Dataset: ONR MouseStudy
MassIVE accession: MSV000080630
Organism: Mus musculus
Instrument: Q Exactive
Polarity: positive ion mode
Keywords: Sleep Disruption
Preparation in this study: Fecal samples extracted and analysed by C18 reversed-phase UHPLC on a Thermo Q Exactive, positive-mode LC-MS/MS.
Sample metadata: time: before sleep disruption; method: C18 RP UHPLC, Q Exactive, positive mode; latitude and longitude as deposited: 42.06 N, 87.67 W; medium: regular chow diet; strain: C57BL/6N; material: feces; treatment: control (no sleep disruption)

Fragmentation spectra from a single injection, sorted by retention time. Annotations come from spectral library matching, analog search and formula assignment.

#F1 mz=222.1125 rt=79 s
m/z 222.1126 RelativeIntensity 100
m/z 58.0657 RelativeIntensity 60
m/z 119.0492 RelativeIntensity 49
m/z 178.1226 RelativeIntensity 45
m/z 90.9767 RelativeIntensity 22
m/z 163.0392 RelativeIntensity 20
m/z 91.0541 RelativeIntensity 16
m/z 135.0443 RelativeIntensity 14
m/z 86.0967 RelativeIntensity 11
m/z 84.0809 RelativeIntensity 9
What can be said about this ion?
The ion is C12H16NO3+.
Chance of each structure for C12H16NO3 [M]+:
- C[N+](C)(C)CC(=O)c1ccc(C(=O)O)cc1 (in silico), p=9%
- C[N+](C)(C)C(C(=O)O)C(=O)c1ccccc1 (in silico), p=7%
- none of these, p=84%
Peak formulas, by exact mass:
- 58.0657 = C3H8N+
- 84.0809 = C5H10N+
- 86.0967 = C5H12N+
- 91.0541 = C7H7+
- 119.0492 = C8H7O+
- 135.0443 = C8H7O2+
- 163.0392 = C9H7O3+
- 178.1226 = C11H16NO+
- 222.1126 = C12H16NO3+ precursor

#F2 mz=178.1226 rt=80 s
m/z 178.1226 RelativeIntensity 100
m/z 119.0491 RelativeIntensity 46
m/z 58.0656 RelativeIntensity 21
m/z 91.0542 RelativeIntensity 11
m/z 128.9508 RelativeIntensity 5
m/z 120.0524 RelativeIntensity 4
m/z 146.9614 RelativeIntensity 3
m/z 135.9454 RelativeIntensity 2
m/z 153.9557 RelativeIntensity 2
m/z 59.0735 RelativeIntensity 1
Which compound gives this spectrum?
The ion is C11H16NO+. Likely class: Benzene and substituted derivatives.
Chance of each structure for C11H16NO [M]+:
- (3-formylphenyl)methyl-trimethylazanium, C[N+](C)(C)Cc1cccc(C=O)c1, p=18%
- (2-formylphenyl)methyl-trimethylazanium, C[N+](C)(C)Cc1ccccc1C=O, p=18%
- trimethyl(phenacyl)azanium, C[N+](C)(C)CC(=O)c1ccccc1, p=16%
- (4-formylphenyl)methyl-trimethylazanium, C[N+](C)(C)Cc1ccc(C=O)cc1, p=4%
- none of these, p=44%
Peak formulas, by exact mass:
- 58.0656 = C3H8N+
- 91.0542 = C7H7+
- 119.0491 = C8H7O+
- 178.1226 = C11H16NO+ precursor

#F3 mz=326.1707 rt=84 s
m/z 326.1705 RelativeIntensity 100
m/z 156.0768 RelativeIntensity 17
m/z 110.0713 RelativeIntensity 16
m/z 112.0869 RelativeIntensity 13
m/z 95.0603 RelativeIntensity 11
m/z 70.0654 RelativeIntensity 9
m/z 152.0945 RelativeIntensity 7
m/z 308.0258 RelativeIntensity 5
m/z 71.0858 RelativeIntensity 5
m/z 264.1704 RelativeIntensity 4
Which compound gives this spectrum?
Likely formula C15H23N3O5 ([M+H]+, ion C15H24N3O5+).
Chance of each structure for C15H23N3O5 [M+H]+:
- O=C(O)CCCCCCCC(=O)NC(Cc1cnc[nH]1)C(=O)O (in silico), p=15%
- none of these, p=85%
Peak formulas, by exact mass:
- 70.0654 = C4H8N+
- 71.0858 = C5H11+
- 95.0603 = C5H7N2+
- 110.0713 = C5H8N3+
- 112.0869 = C5H10N3+
- 156.0768 = C6H10N3O2+
- 264.1704 = C14H22N3O2+
- 326.1705 = C15H24N3O5+ precursor

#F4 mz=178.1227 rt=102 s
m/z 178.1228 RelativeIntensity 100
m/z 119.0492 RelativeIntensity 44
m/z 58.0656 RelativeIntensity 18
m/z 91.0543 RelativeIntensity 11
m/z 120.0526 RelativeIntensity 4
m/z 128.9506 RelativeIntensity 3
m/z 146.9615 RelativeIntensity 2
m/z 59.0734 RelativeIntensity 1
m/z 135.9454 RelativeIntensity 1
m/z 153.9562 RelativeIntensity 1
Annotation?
The ion is C11H16NO+. Likely class: Benzene and substituted derivatives.
Chance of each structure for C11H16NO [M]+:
- (3-formylphenyl)methyl-trimethylazanium, C[N+](C)(C)Cc1cccc(C=O)c1, p=34%
- (2-formylphenyl)methyl-trimethylazanium, C[N+](C)(C)Cc1ccccc1C=O, p=27%
- trimethyl(phenacyl)azanium, C[N+](C)(C)CC(=O)c1ccccc1, p=16%
- (4-formylphenyl)methyl-trimethylazanium, C[N+](C)(C)Cc1ccc(C=O)cc1, p=4%
- none of these, p=19%
Peak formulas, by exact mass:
- 58.0656 = C3H8N+
- 91.0543 = C7H7+
- 119.0492 = C8H7O+
- 178.1228 = C11H16NO+ precursor

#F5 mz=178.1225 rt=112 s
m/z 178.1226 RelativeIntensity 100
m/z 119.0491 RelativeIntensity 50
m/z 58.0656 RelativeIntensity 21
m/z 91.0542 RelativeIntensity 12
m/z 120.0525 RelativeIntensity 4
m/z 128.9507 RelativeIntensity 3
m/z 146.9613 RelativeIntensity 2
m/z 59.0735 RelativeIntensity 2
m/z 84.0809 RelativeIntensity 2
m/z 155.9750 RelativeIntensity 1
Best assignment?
The ion is C11H16NO+. Likely class: Benzene and substituted derivatives.
Chance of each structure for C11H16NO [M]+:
- (3-formylphenyl)methyl-trimethylazanium, C[N+](C)(C)Cc1cccc(C=O)c1, p=34%
- (2-formylphenyl)methyl-trimethylazanium, C[N+](C)(C)Cc1ccccc1C=O, p=27%
- trimethyl(phenacyl)azanium, C[N+](C)(C)CC(=O)c1ccccc1, p=16%
- (4-formylphenyl)methyl-trimethylazanium, C[N+](C)(C)Cc1ccc(C=O)cc1, p=4%
- none of these, p=19%
Peak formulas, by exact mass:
- 58.0656 = C3H8N+
- 91.0542 = C7H7+
- 119.0491 = C8H7O+
- 178.1226 = C11H16NO+ precursor

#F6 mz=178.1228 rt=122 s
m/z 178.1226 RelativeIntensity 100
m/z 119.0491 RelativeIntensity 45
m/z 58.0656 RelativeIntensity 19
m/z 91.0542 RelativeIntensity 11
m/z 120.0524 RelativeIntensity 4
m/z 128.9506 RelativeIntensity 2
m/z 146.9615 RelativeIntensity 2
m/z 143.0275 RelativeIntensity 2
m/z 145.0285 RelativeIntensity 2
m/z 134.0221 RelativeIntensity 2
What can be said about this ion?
The ion is C11H16NO+.
Chance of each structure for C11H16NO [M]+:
- (3-formylphenyl)methyl-trimethylazanium, C[N+](C)(C)Cc1cccc(C=O)c1, p=34%
- (2-formylphenyl)methyl-trimethylazanium, C[N+](C)(C)Cc1ccccc1C=O, p=27%
- trimethyl(phenacyl)azanium, C[N+](C)(C)CC(=O)c1ccccc1, p=16%
- (4-formylphenyl)methyl-trimethylazanium, C[N+](C)(C)Cc1ccc(C=O)cc1, p=4%
- none of these, p=19%
Peak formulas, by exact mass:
- 58.0656 = C3H8N+
- 91.0542 = C7H7+
- 119.0491 = C8H7O+
- 178.1226 = C11H16NO+ precursor

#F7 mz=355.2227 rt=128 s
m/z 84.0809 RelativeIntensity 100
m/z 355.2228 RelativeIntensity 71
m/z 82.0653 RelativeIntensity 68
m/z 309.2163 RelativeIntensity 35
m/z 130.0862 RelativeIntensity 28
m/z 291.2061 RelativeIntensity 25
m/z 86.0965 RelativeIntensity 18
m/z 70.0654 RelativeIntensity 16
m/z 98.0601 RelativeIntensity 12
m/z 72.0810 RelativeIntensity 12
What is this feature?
Likely formula C18H30N2O5 ([M+H]+, ion C18H31N2O5+).
Peak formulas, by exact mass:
- 70.0654 = C4H8N+
- 72.0810 = C4H10N+
- 82.0653 = C5H8N+
- 84.0809 = C5H10N+
- 86.0965 = C5H12N+
- 98.0601 = C5H8NO+
- 130.0862 = C6H12NO2+
- 291.2061 = C17H27N2O2+
- 309.2163 = C17H29N2O3+
- 355.2228 = C18H31N2O5+ precursor

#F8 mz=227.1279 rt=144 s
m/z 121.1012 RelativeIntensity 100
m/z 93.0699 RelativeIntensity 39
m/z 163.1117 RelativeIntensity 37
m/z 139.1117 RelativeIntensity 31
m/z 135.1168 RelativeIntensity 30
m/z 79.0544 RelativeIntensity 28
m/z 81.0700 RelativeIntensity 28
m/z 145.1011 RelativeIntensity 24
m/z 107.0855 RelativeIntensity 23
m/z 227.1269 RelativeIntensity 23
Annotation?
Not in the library, but it fragments like Dodecanedioic acid (O=C(O)CCCCCCCCCCC(=O)O) offset by -4.0313 = -H4. Formula C12H18O4, [M+H]+. The link is tentative.
Peak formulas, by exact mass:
- 79.0544 = C6H7+
- 81.0700 = C6H9+
- 93.0699 = C7H9+
- 107.0855 = C8H11+
- 135.1168 = C10H15+
- 145.1011 = C11H13+
- 163.1117 = C11H15O+
- 227.1269 = C12H19O4+ precursor

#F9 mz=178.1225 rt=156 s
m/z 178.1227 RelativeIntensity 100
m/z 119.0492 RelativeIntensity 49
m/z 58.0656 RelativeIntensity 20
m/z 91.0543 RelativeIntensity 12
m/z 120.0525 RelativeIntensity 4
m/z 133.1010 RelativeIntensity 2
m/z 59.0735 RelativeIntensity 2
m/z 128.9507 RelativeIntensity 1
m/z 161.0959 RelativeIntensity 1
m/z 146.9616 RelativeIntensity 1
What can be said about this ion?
The ion is C11H16NO+. Likely class: Benzene and substituted derivatives.
Chance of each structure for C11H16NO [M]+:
- (3-formylphenyl)methyl-trimethylazanium, C[N+](C)(C)Cc1cccc(C=O)c1, p=34%
- (2-formylphenyl)methyl-trimethylazanium, C[N+](C)(C)Cc1ccccc1C=O, p=27%
- trimethyl(phenacyl)azanium, C[N+](C)(C)CC(=O)c1ccccc1, p=16%
- (4-formylphenyl)methyl-trimethylazanium, C[N+](C)(C)Cc1ccc(C=O)cc1, p=4%
- none of these, p=19%
Peak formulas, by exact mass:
- 58.0656 = C3H8N+
- 91.0543 = C7H7+
- 119.0492 = C8H7O+
- 133.1010 = C10H13+
- 178.1227 = C11H16NO+ precursor

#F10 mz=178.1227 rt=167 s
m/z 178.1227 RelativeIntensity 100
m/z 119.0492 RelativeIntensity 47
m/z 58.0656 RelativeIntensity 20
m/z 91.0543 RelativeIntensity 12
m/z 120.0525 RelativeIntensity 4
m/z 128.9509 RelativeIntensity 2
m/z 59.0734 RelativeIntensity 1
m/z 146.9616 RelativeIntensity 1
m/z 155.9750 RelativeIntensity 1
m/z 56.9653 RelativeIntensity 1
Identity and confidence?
The ion is C11H16NO+. Likely class: Benzene and substituted derivatives.
Chance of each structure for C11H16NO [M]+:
- (3-formylphenyl)methyl-trimethylazanium, C[N+](C)(C)Cc1cccc(C=O)c1, p=34%
- (2-formylphenyl)methyl-trimethylazanium, C[N+](C)(C)Cc1ccccc1C=O, p=27%
- trimethyl(phenacyl)azanium, C[N+](C)(C)CC(=O)c1ccccc1, p=16%
- (4-formylphenyl)methyl-trimethylazanium, C[N+](C)(C)Cc1ccc(C=O)cc1, p=4%
- none of these, p=19%
Peak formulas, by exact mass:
- 58.0656 = C3H8N+
- 91.0543 = C7H7+
- 119.0492 = C8H7O+
- 178.1227 = C11H16NO+ precursor

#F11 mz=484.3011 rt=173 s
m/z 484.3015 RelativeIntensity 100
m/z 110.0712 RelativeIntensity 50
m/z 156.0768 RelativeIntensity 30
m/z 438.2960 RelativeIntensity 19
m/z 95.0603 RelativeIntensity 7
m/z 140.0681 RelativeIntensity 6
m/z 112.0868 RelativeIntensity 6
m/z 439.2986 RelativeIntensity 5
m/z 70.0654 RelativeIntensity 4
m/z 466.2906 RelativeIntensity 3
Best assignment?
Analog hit: a known compound | CCCCCCCCCCCC(=O)NC(Cc1c[nH]cn1)C(=O)O | [M+H]+ | delta +146.0579 | +C6H10O4. Formula C24H41N3O7, [M+H]+. Treat the relationship as a lead only.
Peak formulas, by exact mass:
- 95.0603 = C5H7N2+
- 110.0712 = C5H8N3+
- 112.0868 = C5H10N3+
- 156.0768 = C6H10N3O2+
- 438.2960 = C23H40N3O5+
- 466.2906 = C24H40N3O6+
- 484.3015 = C24H42N3O7+ precursor

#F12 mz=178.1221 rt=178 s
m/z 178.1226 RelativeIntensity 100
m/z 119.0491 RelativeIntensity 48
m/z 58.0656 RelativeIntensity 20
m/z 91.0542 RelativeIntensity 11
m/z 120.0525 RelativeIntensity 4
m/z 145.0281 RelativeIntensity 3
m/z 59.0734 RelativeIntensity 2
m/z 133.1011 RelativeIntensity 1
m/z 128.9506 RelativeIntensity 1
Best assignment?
The ion is C11H16NO+. Likely class: Benzene and substituted derivatives.
Chance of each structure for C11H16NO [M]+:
- (3-formylphenyl)methyl-trimethylazanium, C[N+](C)(C)Cc1cccc(C=O)c1, p=34%
- (2-formylphenyl)methyl-trimethylazanium, C[N+](C)(C)Cc1ccccc1C=O, p=27%
- trimethyl(phenacyl)azanium, C[N+](C)(C)CC(=O)c1ccccc1, p=16%
- (4-formylphenyl)methyl-trimethylazanium, C[N+](C)(C)Cc1ccc(C=O)cc1, p=4%
- none of these, p=19%
Peak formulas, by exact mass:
- 58.0656 = C3H8N+
- 91.0542 = C7H7+
- 119.0491 = C8H7O+
- 178.1226 = C11H16NO+ precursor

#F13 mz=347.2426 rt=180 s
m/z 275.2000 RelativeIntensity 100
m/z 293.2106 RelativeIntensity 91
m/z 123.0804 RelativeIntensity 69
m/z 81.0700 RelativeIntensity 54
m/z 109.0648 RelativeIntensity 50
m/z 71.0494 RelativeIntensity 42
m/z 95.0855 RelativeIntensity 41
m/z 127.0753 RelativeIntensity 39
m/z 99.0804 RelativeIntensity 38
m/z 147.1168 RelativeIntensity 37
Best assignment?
Likely formula C18H34O6 ([M+H]+, ion C18H35O6+). Likely class: Fatty Acyls.
Peak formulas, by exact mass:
- 71.0494 = C4H7O+
- 81.0700 = C6H9+
- 95.0855 = C7H11+
- 99.0804 = C6H11O+
- 109.0648 = C7H9O+
- 123.0804 = C8H11O+
- 127.0753 = C7H11O2+
- 147.1168 = C11H15+
- 275.2000 = C18H27O2+
- 293.2106 = C18H29O3+

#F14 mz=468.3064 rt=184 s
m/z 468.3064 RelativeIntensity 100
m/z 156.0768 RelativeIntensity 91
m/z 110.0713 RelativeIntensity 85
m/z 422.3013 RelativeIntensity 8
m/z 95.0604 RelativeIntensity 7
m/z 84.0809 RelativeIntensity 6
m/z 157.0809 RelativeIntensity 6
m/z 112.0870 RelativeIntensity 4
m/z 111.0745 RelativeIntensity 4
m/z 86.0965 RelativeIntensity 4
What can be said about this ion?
Likely formula C24H41N3O6 ([M+H]+, ion C24H42N3O6+). Likely class: Carboxylic acids and derivatives.
Peak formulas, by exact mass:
- 84.0809 = C5H10N+
- 86.0965 = C5H12N+
- 95.0604 = C5H7N2+
- 110.0713 = C5H8N3+
- 112.0870 = C5H10N3+
- 156.0768 = C6H10N3O2+
- 422.3013 = C23H40N3O4+
- 468.3064 = C24H42N3O6+ precursor

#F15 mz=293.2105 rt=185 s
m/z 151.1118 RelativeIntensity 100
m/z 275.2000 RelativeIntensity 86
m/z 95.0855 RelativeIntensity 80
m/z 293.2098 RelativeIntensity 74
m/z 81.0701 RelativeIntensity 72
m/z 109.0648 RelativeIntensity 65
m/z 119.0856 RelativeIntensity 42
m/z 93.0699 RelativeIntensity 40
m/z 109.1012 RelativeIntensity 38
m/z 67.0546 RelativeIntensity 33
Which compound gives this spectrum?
Level 4: C18H29O3+.
Peak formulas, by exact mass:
- 67.0546 = C5H7+
- 81.0701 = C6H9+
- 93.0699 = C7H9+
- 95.0855 = C7H11+
- 109.0648 = C7H9O+
- 109.1012 = C8H13+
- 119.0856 = C9H11+
- 151.1118 = C10H15O+
- 275.2000 = C18H27O2+
- 293.2098 = C18H29O3+ precursor

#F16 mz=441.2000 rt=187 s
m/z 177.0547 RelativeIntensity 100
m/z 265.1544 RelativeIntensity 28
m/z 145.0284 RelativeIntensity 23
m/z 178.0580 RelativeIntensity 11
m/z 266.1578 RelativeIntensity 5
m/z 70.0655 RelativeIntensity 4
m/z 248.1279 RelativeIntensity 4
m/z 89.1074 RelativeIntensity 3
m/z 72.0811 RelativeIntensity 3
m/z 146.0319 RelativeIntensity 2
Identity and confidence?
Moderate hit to Diferuloyl putrescine, COc1cc(C=CC(=O)NCCCCNC(=O)C=Cc2ccc(O)c(OC)c2)ccc1O; C24H28N2O6 as [M+H]+. The formula is firmer than the structure.
Peak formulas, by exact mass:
- 145.0284 = C9H5O2+
- 177.0547 = C10H9O3+
- 248.1279 = C14H18NO3+
- 265.1544 = C14H21N2O3+

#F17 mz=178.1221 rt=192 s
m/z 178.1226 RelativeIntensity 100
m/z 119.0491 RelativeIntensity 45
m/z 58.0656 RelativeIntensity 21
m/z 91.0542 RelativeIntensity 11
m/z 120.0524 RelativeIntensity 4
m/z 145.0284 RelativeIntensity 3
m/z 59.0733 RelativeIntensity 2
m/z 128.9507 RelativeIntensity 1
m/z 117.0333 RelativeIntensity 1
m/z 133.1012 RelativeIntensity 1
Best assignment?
The ion is C11H16NO+.
Chance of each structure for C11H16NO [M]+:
- (3-formylphenyl)methyl-trimethylazanium, C[N+](C)(C)Cc1cccc(C=O)c1, p=34%
- (2-formylphenyl)methyl-trimethylazanium, C[N+](C)(C)Cc1ccccc1C=O, p=27%
- trimethyl(phenacyl)azanium, C[N+](C)(C)CC(=O)c1ccccc1, p=16%
- (4-formylphenyl)methyl-trimethylazanium, C[N+](C)(C)Cc1ccc(C=O)cc1, p=4%
- none of these, p=19%
Peak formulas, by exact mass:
- 58.0656 = C3H8N+
- 91.0542 = C7H7+
- 119.0491 = C8H7O+
- 178.1226 = C11H16NO+ precursor

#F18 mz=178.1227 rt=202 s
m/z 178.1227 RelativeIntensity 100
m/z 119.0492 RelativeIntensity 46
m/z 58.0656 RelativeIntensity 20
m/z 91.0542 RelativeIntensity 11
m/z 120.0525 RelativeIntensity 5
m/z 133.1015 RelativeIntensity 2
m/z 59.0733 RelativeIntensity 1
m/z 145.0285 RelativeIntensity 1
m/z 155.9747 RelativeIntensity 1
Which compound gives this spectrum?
The ion is C11H16NO+. Likely class: Benzene and substituted derivatives.
Chance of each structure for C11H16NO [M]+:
- (3-formylphenyl)methyl-trimethylazanium, C[N+](C)(C)Cc1cccc(C=O)c1, p=34%
- (2-formylphenyl)methyl-trimethylazanium, C[N+](C)(C)Cc1ccccc1C=O, p=27%
- trimethyl(phenacyl)azanium, C[N+](C)(C)CC(=O)c1ccccc1, p=16%
- (4-formylphenyl)methyl-trimethylazanium, C[N+](C)(C)Cc1ccc(C=O)cc1, p=4%
- none of these, p=19%
Peak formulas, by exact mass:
- 58.0656 = C3H8N+
- 91.0542 = C7H7+
- 119.0492 = C8H7O+
- 178.1227 = C11H16NO+ precursor

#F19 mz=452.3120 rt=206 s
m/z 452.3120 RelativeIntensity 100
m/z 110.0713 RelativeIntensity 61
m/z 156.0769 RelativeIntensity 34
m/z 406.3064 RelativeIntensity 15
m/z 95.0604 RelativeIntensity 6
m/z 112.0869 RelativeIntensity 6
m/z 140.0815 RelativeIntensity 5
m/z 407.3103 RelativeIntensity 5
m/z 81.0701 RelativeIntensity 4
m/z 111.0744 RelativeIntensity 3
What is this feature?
Likely formula C24H41N3O5 ([M+H]+, ion C24H42N3O5+). Likely class: Carboxylic acids and derivatives.
Chance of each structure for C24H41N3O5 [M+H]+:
- O=C(O)CCCCCCCCCCCCCCCCC(=O)NC(Cc1cnc[nH]1)C(=O)O (in silico), p=9%
- O=C(CCCCCCCC1OC1CCCCCCCCO)NC(Cc1cnc[nH]1)C(=O)O (in silico), p=5%
- none of these, p=86%
Peak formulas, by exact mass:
- 81.0701 = C6H9+
- 95.0604 = C5H7N2+
- 110.0713 = C5H8N3+
- 112.0869 = C5H10N3+
- 140.0815 = C6H10N3O+
- 156.0769 = C6H10N3O2+
- 406.3064 = C23H40N3O3+
- 452.3120 = C24H42N3O5+ precursor

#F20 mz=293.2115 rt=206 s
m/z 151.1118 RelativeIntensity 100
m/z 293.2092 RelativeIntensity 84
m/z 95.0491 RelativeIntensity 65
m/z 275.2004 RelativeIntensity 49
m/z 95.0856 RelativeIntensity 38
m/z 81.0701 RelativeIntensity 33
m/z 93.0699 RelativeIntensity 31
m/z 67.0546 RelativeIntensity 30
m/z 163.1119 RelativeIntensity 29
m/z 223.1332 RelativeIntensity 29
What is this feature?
Precursor ion composition C18H29O3+; no structure assigned.
Peak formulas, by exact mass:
- 67.0546 = C5H7+
- 81.0701 = C6H9+
- 93.0699 = C7H9+
- 95.0491 = C6H7O+
- 95.0856 = C7H11+
- 151.1118 = C10H15O+
- 163.1119 = C11H15O+
- 223.1332 = C13H19O3+
- 275.2004 = C18H27O2+
- 293.2092 = C18H29O3+ precursor

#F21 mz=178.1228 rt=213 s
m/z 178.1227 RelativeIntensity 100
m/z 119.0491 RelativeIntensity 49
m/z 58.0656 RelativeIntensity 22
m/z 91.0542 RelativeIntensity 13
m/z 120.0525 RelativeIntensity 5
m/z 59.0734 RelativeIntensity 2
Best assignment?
The ion is C11H16NO+. Likely class: Benzene and substituted derivatives.
Chance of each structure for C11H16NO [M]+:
- (3-formylphenyl)methyl-trimethylazanium, C[N+](C)(C)Cc1cccc(C=O)c1, p=34%
- (2-formylphenyl)methyl-trimethylazanium, C[N+](C)(C)Cc1ccccc1C=O, p=27%
- trimethyl(phenacyl)azanium, C[N+](C)(C)CC(=O)c1ccccc1, p=16%
- (4-formylphenyl)methyl-trimethylazanium, C[N+](C)(C)Cc1ccc(C=O)cc1, p=4%
- none of these, p=19%
Peak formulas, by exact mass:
- 58.0656 = C3H8N+
- 91.0542 = C7H7+
- 119.0491 = C8H7O+
- 178.1227 = C11H16NO+ precursor

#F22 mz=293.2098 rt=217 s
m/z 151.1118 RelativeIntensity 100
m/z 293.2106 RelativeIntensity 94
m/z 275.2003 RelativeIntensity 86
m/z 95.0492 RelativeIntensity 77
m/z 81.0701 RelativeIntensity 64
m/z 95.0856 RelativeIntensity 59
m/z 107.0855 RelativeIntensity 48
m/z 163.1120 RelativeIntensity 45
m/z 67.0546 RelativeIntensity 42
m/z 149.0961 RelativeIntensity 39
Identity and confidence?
Level 4: C18H29O3+.
Peak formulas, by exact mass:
- 67.0546 = C5H7+
- 81.0701 = C6H9+
- 95.0492 = C6H7O+
- 95.0856 = C7H11+
- 107.0855 = C8H11+
- 149.0961 = C10H13O+
- 151.1118 = C10H15O+
- 163.1120 = C11H15O+
- 275.2003 = C18H27O2+
- 293.2106 = C18H29O3+ precursor

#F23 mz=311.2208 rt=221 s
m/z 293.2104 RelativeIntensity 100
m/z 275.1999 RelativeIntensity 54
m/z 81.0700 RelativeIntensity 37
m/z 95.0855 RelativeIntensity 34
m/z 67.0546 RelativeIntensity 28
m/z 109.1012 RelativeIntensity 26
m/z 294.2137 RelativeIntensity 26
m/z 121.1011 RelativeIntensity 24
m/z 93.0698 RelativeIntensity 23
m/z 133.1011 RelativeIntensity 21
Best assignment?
The ion is C18H31O4+.
Peak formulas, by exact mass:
- 67.0546 = C5H7+
- 81.0700 = C6H9+
- 93.0698 = C7H9+
- 95.0855 = C7H11+
- 109.1012 = C8H13+
- 133.1011 = C10H13+
- 275.1999 = C18H27O2+
- 293.2104 = C18H29O3+

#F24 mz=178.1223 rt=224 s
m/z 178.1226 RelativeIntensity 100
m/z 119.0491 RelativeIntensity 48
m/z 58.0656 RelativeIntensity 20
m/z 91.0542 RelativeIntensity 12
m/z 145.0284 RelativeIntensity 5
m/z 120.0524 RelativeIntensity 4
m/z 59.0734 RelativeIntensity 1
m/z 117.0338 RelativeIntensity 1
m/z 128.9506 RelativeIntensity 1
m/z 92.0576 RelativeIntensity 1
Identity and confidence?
The ion is C11H16NO+.
Chance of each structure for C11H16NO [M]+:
- (3-formylphenyl)methyl-trimethylazanium, C[N+](C)(C)Cc1cccc(C=O)c1, p=34%
- (2-formylphenyl)methyl-trimethylazanium, C[N+](C)(C)Cc1ccccc1C=O, p=27%
- trimethyl(phenacyl)azanium, C[N+](C)(C)CC(=O)c1ccccc1, p=16%
- (4-formylphenyl)methyl-trimethylazanium, C[N+](C)(C)Cc1ccc(C=O)cc1, p=4%
- none of these, p=19%
Peak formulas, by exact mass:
- 58.0656 = C3H8N+
- 91.0542 = C7H7+
- 119.0491 = C8H7O+
- 178.1226 = C11H16NO+ precursor

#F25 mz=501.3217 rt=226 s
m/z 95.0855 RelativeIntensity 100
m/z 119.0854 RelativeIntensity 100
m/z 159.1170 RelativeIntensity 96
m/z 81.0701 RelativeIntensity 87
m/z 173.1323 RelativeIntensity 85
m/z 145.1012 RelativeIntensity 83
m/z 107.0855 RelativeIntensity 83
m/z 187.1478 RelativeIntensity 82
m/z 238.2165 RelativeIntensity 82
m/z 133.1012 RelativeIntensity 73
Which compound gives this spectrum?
The ion is C30H45O6+.
Peak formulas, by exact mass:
- 81.0701 = C6H9+
- 95.0855 = C7H11+
- 107.0855 = C8H11+
- 119.0854 = C9H11+
- 133.1012 = C10H13+
- 145.1012 = C11H13+
- 159.1170 = C12H15+
- 173.1323 = C13H17+
- 187.1478 = C14H19+

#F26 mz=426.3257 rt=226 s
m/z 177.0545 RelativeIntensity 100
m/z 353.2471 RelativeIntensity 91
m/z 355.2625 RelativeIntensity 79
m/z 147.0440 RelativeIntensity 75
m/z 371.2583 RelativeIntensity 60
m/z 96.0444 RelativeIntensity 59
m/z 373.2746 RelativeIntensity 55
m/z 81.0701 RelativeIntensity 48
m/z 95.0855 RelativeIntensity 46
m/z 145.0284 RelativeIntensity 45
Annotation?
The ion is C24H44NO5+. Likely class: Steroids and steroid derivatives.
Peak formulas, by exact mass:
- 81.0701 = C6H9+
- 95.0855 = C7H11+
- 145.0284 = C9H5O2+
- 147.0440 = C9H7O2+
- 177.0545 = C10H9O3+
- 355.2625 = C24H35O2+
- 373.2746 = C24H37O3+

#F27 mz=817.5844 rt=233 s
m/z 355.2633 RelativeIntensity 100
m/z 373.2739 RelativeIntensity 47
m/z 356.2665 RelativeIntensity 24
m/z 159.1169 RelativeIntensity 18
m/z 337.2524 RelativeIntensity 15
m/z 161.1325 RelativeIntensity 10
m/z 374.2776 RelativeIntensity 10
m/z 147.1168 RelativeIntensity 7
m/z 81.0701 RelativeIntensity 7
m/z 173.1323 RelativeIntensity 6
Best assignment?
The ion is C48H81O10+.
Chance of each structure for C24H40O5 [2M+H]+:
- Muricholic acid, CC(CCC(=O)O)C1CCC2C3C(O)C(O)C4CC(O)CCC4(C)C3CCC12C, p=30%
- none of these, p=70%
Peak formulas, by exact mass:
- 81.0701 = C6H9+
- 147.1168 = C11H15+
- 159.1169 = C12H15+
- 161.1325 = C12H17+
- 173.1323 = C13H17+
- 337.2524 = C24H33O+
- 355.2633 = C24H35O2+
- 373.2739 = C24H37O3+

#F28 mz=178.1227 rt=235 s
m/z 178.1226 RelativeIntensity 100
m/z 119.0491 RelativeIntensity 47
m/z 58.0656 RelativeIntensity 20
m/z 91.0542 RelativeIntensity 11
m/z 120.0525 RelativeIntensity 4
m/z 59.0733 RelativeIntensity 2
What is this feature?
The ion is C11H16NO+. Likely class: Benzene and substituted derivatives.
Chance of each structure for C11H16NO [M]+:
- (3-formylphenyl)methyl-trimethylazanium, C[N+](C)(C)Cc1cccc(C=O)c1, p=34%
- (2-formylphenyl)methyl-trimethylazanium, C[N+](C)(C)Cc1ccccc1C=O, p=27%
- trimethyl(phenacyl)azanium, C[N+](C)(C)CC(=O)c1ccccc1, p=16%
- (4-formylphenyl)methyl-trimethylazanium, C[N+](C)(C)Cc1ccc(C=O)cc1, p=4%
- none of these, p=19%
Peak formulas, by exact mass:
- 58.0656 = C3H8N+
- 91.0542 = C7H7+
- 119.0491 = C8H7O+
- 178.1226 = C11H16NO+ precursor

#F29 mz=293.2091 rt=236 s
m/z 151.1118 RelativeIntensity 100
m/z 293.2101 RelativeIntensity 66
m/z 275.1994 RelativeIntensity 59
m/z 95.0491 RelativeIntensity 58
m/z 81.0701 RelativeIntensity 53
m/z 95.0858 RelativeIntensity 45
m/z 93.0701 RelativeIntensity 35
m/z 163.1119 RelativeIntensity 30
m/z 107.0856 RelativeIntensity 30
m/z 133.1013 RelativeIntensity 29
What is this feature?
The ion is C18H29O3+.
Peak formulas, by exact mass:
- 81.0701 = C6H9+
- 93.0701 = C7H9+
- 95.0491 = C6H7O+
- 95.0858 = C7H11+
- 107.0856 = C8H11+
- 133.1013 = C10H13+
- 151.1118 = C10H15O+
- 163.1119 = C11H15O+
- 275.1994 = C18H27O2+
- 293.2101 = C18H29O3+ precursor

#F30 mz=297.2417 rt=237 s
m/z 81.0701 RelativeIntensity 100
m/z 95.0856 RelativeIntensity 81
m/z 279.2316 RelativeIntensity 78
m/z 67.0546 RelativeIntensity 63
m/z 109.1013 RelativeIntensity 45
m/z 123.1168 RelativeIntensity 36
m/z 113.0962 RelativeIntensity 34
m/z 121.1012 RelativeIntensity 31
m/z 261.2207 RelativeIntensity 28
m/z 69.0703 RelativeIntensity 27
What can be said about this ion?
The ion is C18H33O3+.
Peak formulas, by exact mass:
- 67.0546 = C5H7+
- 69.0703 = C5H9+
- 81.0701 = C6H9+
- 95.0856 = C7H11+
- 109.1013 = C8H13+
- 113.0962 = C7H13O+
- 123.1168 = C9H15+
- 261.2207 = C18H29O+
- 279.2316 = C18H31O2+

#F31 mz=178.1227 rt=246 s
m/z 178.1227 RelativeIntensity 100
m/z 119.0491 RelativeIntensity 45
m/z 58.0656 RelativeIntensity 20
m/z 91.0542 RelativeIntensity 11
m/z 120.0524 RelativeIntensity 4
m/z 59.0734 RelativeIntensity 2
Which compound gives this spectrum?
The ion is C11H16NO+. Likely class: Benzene and substituted derivatives.
Chance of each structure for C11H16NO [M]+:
- (3-formylphenyl)methyl-trimethylazanium, C[N+](C)(C)Cc1cccc(C=O)c1, p=34%
- (2-formylphenyl)methyl-trimethylazanium, C[N+](C)(C)Cc1ccccc1C=O, p=27%
- trimethyl(phenacyl)azanium, C[N+](C)(C)CC(=O)c1ccccc1, p=16%
- (4-formylphenyl)methyl-trimethylazanium, C[N+](C)(C)Cc1ccc(C=O)cc1, p=4%
- none of these, p=19%
Peak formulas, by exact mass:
- 58.0656 = C3H8N+
- 91.0542 = C7H7+
- 119.0491 = C8H7O+
- 178.1227 = C11H16NO+ precursor

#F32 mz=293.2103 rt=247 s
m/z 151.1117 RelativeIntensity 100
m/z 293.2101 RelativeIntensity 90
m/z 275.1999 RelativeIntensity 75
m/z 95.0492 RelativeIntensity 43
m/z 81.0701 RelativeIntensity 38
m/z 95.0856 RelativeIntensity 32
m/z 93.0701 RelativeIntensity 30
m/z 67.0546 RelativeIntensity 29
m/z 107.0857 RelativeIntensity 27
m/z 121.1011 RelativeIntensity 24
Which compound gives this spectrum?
The ion is C18H29O3+.
Peak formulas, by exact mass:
- 67.0546 = C5H7+
- 81.0701 = C6H9+
- 93.0701 = C7H9+
- 95.0492 = C6H7O+
- 95.0856 = C7H11+
- 107.0857 = C8H11+
- 151.1117 = C10H15O+
- 275.1999 = C18H27O2+
- 293.2101 = C18H29O3+ precursor

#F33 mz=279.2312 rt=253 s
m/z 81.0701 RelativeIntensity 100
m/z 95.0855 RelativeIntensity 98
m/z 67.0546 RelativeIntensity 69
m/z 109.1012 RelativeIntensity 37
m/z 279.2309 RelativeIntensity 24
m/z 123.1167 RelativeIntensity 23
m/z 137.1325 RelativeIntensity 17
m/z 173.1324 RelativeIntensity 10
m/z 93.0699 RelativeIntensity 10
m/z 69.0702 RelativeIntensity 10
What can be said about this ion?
The ion is C18H31O2+.
Peak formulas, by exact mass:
- 67.0546 = C5H7+
- 69.0702 = C5H9+
- 81.0701 = C6H9+
- 93.0699 = C7H9+
- 95.0855 = C7H11+
- 109.1012 = C8H13+
- 123.1167 = C9H15+
- 137.1325 = C10H17+
- 279.2309 = C18H31O2+ precursor

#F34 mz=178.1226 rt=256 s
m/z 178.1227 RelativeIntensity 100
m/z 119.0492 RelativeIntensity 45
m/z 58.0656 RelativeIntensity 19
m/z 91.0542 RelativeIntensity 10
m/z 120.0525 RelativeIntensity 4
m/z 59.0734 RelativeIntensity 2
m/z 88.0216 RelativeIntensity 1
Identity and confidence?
The ion is C11H16NO+. Likely class: Benzene and substituted derivatives.
Chance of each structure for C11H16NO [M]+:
- (3-formylphenyl)methyl-trimethylazanium, C[N+](C)(C)Cc1cccc(C=O)c1, p=34%
- (2-formylphenyl)methyl-trimethylazanium, C[N+](C)(C)Cc1ccccc1C=O, p=27%
- trimethyl(phenacyl)azanium, C[N+](C)(C)CC(=O)c1ccccc1, p=16%
- (4-formylphenyl)methyl-trimethylazanium, C[N+](C)(C)Cc1ccc(C=O)cc1, p=4%
- none of these, p=19%
Peak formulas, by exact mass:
- 58.0656 = C3H8N+
- 91.0542 = C7H7+
- 119.0492 = C8H7O+
- 178.1227 = C11H16NO+ precursor

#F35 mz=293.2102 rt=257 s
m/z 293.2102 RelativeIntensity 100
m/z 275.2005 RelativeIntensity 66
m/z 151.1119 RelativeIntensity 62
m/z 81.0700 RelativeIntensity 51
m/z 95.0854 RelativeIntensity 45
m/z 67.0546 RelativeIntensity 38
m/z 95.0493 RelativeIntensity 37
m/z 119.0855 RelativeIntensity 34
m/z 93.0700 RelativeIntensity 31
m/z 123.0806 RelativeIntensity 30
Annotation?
The ion is C18H29O3+.
Peak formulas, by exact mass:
- 67.0546 = C5H7+
- 81.0700 = C6H9+
- 93.0700 = C7H9+
- 95.0493 = C6H7O+
- 95.0854 = C7H11+
- 119.0855 = C9H11+
- 123.0806 = C8H11O+
- 151.1119 = C10H15O+
- 275.2005 = C18H27O2+
- 293.2102 = C18H29O3+ precursor

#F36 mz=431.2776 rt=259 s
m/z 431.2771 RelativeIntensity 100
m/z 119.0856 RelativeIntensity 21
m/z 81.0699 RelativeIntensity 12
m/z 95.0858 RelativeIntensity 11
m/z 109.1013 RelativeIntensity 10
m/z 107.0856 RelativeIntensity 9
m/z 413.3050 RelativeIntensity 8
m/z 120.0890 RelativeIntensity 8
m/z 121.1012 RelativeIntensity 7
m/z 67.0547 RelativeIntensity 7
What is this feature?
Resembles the [M+Na]+ spectrum of 5-(4-acetyloxy-3-hydroxy-2,5,5,8a-tetramethyl-3,4,4a,6,7,8-hexahydronaphthalen-1-yl)-3-methylpentanoic acid (CC(=O)OC1C(O)C(C)=C(CCC(C)CC(=O)O)C2(C)CCCC(C)(C)C12, m/z 403.2455); the precursor differs by +C2H4. Ion C24H40NaO5+, neutral C24H40O5. The formula is firmer than the structure.
Peak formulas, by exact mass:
- 67.0547 = C5H7+
- 81.0699 = C6H9+
- 95.0858 = C7H11+
- 107.0856 = C8H11+
- 109.1013 = C8H13+
- 119.0856 = C9H11+
- 431.2771 = C24H40NaO5+ precursor

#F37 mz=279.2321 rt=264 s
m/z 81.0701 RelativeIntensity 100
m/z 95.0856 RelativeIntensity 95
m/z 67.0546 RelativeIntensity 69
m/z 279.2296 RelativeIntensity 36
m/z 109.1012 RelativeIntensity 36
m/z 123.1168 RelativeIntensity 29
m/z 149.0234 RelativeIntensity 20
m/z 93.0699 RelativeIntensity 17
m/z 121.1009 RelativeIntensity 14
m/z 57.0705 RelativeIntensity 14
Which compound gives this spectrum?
The ion is C18H31O2+. Likely class: Fatty Acyls.
Peak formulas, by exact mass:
- 57.0705 = C4H9+
- 67.0546 = C5H7+
- 81.0701 = C6H9+
- 93.0699 = C7H9+
- 95.0856 = C7H11+
- 109.1012 = C8H13+
- 123.1168 = C9H15+
- 279.2296 = C18H31O2+ precursor

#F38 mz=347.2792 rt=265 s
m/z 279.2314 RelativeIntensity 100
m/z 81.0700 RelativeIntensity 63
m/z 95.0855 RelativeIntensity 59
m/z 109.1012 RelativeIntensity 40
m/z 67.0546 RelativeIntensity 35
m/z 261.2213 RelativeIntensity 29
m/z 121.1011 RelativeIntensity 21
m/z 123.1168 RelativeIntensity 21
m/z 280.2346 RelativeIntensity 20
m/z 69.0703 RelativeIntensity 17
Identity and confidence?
Likely formula C19H38O5 ([M+H]+, ion C19H39O5+). Likely class: Fatty Acyls.
Chance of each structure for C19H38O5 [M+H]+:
- methyl 9,10,18-trihydroxyoctadecanoate, COC(=O)CCCCCCCC(O)C(O)CCCCCCCCO, p=4%
- 9,18-dihydroxy-10-methoxyoctadecanoic acid, COC(CCCCCCCCO)C(O)CCCCCCCC(=O)O, p=4%
- 10,18-dihydroxy-9-methoxyoctadecanoic acid, COC(CCCCCCCC(=O)O)C(O)CCCCCCCCO, p=4%
- none of these, p=88%
Peak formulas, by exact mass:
- 67.0546 = C5H7+
- 69.0703 = C5H9+
- 81.0700 = C6H9+
- 95.0855 = C7H11+
- 109.1012 = C8H13+
- 123.1168 = C9H15+
- 261.2213 = C18H29O+
- 279.2314 = C18H31O2+
